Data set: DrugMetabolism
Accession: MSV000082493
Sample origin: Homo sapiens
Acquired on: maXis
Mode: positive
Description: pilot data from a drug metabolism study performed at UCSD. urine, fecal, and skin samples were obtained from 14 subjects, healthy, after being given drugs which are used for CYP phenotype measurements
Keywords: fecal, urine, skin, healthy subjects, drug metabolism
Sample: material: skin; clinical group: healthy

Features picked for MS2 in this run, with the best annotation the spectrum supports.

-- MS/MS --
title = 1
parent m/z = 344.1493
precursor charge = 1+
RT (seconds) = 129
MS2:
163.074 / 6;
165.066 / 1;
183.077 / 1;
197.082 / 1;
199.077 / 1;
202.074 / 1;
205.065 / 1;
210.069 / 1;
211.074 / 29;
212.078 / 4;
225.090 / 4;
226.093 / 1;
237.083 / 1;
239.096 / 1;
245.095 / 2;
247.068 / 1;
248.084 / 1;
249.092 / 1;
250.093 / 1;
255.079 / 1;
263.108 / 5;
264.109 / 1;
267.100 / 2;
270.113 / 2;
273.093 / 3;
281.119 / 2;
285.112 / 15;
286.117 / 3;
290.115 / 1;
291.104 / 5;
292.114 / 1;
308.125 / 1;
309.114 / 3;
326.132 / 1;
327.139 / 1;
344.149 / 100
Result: Composition C19H22NO5+; not identified further.
Assigned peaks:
  163.074 C10H11O2+ (C9H11NO3 lost)
  211.074 C14H11O2+ (C5H11NO3 lost)
  225.090 C15H13O2+ (C4H9NO3 lost)
  245.095 C18H13O+ (CH9NO4 lost)
  255.079 C19H11O+ (H11NO4 lost)
  263.108 C18H15O2+ (CH7NO3 lost)
  267.100 C17H15O3+ (C2H7NO2 lost)
  270.113 C16H16NO3+ (C3H6O2 lost)
  285.112 C17H17O4+ (C2H5NO lost)
  309.114 C19H17O4+ (H2O + NH3 lost)
  344.149 precursor

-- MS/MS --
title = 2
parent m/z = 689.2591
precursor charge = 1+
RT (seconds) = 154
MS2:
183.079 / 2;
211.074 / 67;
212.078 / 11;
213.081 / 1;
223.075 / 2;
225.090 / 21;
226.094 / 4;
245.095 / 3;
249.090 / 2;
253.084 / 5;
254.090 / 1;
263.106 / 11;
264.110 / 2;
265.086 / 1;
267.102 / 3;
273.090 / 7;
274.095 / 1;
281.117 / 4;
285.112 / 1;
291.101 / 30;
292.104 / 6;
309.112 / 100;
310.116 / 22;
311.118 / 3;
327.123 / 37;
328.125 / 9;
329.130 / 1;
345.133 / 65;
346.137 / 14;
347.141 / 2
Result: Composition C38H41O12+; not identified further.
Assigned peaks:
  211.074 C14H11O2+
  225.090 C15H13O2+
  253.084 C16H13O3+
  263.106 C18H15O2+
  273.090 C19H13O2+
  281.117 C18H17O3+
  291.101 C19H15O3+
  309.112 C19H17O4+
  327.123 C19H19O5+
  345.133 C19H21O6+

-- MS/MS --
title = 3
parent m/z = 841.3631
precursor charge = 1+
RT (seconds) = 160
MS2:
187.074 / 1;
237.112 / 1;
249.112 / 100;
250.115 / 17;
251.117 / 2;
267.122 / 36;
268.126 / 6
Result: Composition C44H57O16+; not identified further.
Chance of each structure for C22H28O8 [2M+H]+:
  Lyoniresinol, COc1cc(C2c3c(cc(OC)c(O)c3OC)CC(CO)C2CO)cc(OC)c1O 0.30
  COc1cc(C2c3c(cc(OC)c(OC)c3O)CC(CO)C2CO)cc(OC)c1O 0.11
  not listed 0.59
Assigned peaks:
  249.112 C14H17O4+
  267.122 C14H19O5+

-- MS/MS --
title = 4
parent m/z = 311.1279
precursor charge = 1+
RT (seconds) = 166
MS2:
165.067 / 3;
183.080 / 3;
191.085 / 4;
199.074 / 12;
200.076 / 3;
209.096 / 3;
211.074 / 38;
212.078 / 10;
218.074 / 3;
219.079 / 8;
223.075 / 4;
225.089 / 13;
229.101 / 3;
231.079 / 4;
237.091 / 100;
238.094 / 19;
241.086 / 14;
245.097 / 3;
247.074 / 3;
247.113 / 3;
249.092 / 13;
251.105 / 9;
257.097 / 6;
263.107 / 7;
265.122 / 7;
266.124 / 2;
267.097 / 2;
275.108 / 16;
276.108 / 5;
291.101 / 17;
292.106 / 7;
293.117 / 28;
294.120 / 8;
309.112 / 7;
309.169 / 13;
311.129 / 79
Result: Composition C19H19O4+; not identified further.
Assigned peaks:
  199.074 C13H11O2+ (C6H8O2 lost)
  211.074 C14H11O2+ (C5H8O2 lost)
  219.079 C16H11O+ (C3H8O3 lost)
  225.089 C15H13O2+ (C4H6O2 lost)
  237.091 C16H13O2+ (C3H6O2 lost)
  241.086 C15H13O3+ (C4H6O lost)
  249.092 C17H13O2+ (C2H6O2 lost)
  251.105 C17H15O2+ (C2H4O2 lost)
  257.097 C19H13O+ (3 H2O lost)
  263.107 C18H15O2+ (CH4O2 lost)
  265.122 C18H17O2+ (CH2O2 lost)
  275.108 C19H15O2+ (2 H2O lost)
  293.117 C19H17O3+ (H2O lost)
  311.129 precursor

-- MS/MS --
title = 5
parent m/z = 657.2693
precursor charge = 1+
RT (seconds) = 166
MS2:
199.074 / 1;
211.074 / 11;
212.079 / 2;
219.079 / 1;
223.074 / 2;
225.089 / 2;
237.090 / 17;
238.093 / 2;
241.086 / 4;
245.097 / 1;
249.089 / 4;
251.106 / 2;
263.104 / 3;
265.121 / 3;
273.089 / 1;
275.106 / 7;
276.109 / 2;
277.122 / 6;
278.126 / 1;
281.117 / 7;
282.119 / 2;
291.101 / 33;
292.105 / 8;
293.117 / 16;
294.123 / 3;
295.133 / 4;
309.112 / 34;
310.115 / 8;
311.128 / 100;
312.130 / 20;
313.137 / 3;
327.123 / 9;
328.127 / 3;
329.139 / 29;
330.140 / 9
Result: Composition C38H41O10+; not identified further.
Assigned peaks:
  211.074 C14H11O2+
  237.090 C16H13O2+
  241.086 C15H13O3+
  275.106 C19H15O2+
  277.122 C19H17O2+
  281.117 C18H17O3+
  291.101 C19H15O3+
  293.117 C19H17O3+
  309.112 C19H17O4+
  311.128 C19H19O4+
  327.123 C19H19O5+
  329.139 C19H21O5+

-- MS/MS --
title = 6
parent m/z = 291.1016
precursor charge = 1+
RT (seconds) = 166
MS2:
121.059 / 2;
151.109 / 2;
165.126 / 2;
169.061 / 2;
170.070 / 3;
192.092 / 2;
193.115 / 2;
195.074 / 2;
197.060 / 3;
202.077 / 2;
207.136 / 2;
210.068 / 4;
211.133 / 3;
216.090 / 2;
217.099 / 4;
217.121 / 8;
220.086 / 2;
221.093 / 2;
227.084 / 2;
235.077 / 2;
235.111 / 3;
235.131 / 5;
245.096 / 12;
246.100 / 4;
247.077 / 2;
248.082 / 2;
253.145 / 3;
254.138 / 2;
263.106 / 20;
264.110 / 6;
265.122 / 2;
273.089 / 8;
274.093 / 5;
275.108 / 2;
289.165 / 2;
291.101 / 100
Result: Composition C19H15O3+; not identified further.
Assigned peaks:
  197.060 C13H9O2+ (C6H6O lost)
  217.099 C17H13+ (C2H2O3 lost)
  221.093 C16H13O+ (C3H2O2 lost)
  227.084 C18H11+ (CH2O2 + H2O lost)
  235.111 C17H15O+ (C2O2 lost)
  245.096 C18H13O+ (CH2O2 lost)
  263.106 C18H15O2+ (CO lost)
  273.089 C19H13O2+ (H2O lost)
  291.101 precursor

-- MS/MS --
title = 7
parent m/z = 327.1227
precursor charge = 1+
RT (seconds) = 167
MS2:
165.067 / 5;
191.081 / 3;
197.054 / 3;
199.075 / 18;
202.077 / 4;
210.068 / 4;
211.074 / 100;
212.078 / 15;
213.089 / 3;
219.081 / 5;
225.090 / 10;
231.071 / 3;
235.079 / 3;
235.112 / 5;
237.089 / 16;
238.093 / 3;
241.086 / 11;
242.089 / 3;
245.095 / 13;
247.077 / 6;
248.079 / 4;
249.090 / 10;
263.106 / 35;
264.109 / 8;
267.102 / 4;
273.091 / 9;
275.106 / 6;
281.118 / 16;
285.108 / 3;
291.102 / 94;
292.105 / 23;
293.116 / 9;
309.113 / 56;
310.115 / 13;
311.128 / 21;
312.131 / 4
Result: Composition C19H19O5+; not identified further.
Assigned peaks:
  199.075 C13H11O2+ (C6H8O3 lost)
  211.074 C14H11O2+ (C5H8O3 lost)
  219.081 C16H11O+ (C3H8O4 lost)
  225.090 C15H13O2+ (C4H6O3 lost)
  235.112 C17H15O+ (C2H4O4 lost)
  237.089 C16H13O2+ (C3H6O3 lost)
  241.086 C15H13O3+ (C4H6O2 lost)
  245.095 C18H13O+ (CH6O4 lost)
  247.077 C17H11O2+ (C2H8O3 lost)
  249.090 C17H13O2+ (C2H6O3 lost)
  263.106 C18H15O2+ (CH2O2 + H2O lost)
  267.102 C17H15O3+ (C2H4O2 lost)
  273.091 C19H13O2+ (3 H2O lost)
  281.118 C18H17O3+ (CH2O2 lost)
  291.102 C19H15O3+ (2 H2O lost)
  309.113 C19H17O4+ (H2O lost)

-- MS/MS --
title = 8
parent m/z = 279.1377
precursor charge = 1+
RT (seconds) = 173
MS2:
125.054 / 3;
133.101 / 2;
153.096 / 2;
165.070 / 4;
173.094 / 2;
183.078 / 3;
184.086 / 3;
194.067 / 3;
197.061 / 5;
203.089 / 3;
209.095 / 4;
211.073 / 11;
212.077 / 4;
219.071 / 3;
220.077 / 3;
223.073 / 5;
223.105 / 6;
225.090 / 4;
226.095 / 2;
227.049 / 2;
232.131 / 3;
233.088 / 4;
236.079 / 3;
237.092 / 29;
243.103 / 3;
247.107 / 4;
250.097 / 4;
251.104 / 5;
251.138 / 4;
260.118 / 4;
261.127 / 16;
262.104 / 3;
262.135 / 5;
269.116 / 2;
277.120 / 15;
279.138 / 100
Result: Best ion formula, uncertain: C19H19O2+.
Assigned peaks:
  133.101 C10H13+ (C9H6O2 lost)
  165.070 C13H9+ (C6H10O2 lost)
  173.094 C12H13O+ (C7H6O lost)
  197.061 C13H9O2+ (C6H10 lost)
  209.095 C15H13O+ (C4H6O lost)
  211.073 C14H11O2+ (C5H8 lost)
  223.073 C15H11O2+ (C4H8 lost)
  225.090 C15H13O2+ (C4H6 lost)
  237.092 C16H13O2+ (C3H6 lost)
  251.104 C17H15O2+ (C2H4 lost)
  261.127 C19H17O+ (H2O lost)
  279.138 precursor

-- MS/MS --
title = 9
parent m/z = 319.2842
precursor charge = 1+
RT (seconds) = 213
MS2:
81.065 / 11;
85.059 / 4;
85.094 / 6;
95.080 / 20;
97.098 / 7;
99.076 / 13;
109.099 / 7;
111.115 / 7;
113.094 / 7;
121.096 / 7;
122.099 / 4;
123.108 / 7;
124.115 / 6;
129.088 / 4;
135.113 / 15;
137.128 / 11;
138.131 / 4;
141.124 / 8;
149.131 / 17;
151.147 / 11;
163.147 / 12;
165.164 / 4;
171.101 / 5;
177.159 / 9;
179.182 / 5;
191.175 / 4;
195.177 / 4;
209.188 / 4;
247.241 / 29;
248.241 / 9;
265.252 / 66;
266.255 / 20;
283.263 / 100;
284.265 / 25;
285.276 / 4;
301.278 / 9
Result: C18H39O4+; most likely C18H38O4 as [M+H]+. No structure assigned.
Chance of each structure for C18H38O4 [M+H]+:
  octadecane-1,9,10,18-tetrol, OCCCCCCCCC(O)C(O)CCCCCCCCO 0.07
  octadecane-1,1,12,18-tetrol, OCCCCCCC(O)CCCCCCCCCCC(O)O 0.03
  OCCCCCCC(O)CCCCC(O)CCCCCCO (in silico) 0.03
  not listed 0.87
Assigned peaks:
  111.115 C8H15+
  149.131 C11H17+ (C7H22O4 lost)
  151.147 C11H19+ (C7H20O4 lost)
  163.147 C12H19+ (C6H20O4 lost)
  165.164 C12H21+ (C6H18O4 lost)
  247.241 C18H31+ (H8O4 lost)
  265.252 C18H33O+ (3 H2O lost)
  283.263 C18H35O2+ (2 H2O lost)

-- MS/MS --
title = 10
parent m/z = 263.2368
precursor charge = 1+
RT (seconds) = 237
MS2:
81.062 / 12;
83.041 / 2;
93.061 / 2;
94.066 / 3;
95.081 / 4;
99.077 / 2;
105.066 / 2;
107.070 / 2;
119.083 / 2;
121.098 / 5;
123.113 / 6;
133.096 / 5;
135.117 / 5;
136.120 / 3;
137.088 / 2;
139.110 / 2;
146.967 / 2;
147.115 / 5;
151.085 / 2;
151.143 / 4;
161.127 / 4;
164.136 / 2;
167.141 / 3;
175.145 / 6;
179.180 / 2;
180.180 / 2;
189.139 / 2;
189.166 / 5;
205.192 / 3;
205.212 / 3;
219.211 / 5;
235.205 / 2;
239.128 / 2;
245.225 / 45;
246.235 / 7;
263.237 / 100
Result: Composition C18H31O+; not identified further.
Assigned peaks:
  135.117 C10H15+ (C8H16O lost)
  139.110 C9H15O+ (C9H16 lost)
  147.115 C11H15+ (C7H16O lost)
  167.141 C11H19O+ (C7H12 lost)
  179.180 C13H23+ (C5H8O lost)
  219.211 C16H27+ (C2H4O lost)
  245.225 C18H29+ (H2O lost)
  263.237 precursor

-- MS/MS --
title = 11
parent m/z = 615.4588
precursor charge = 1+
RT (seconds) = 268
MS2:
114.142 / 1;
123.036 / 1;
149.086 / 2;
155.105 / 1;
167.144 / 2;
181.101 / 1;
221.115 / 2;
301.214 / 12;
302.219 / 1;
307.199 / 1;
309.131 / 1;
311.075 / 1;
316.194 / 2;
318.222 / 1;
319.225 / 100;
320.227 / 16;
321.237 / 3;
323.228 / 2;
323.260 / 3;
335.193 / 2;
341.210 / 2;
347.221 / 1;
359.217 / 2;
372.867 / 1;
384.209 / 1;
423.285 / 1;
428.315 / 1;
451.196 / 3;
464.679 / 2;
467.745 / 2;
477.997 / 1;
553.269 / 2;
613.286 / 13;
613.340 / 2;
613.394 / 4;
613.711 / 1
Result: Composition C36H64NaO6+; not identified further.
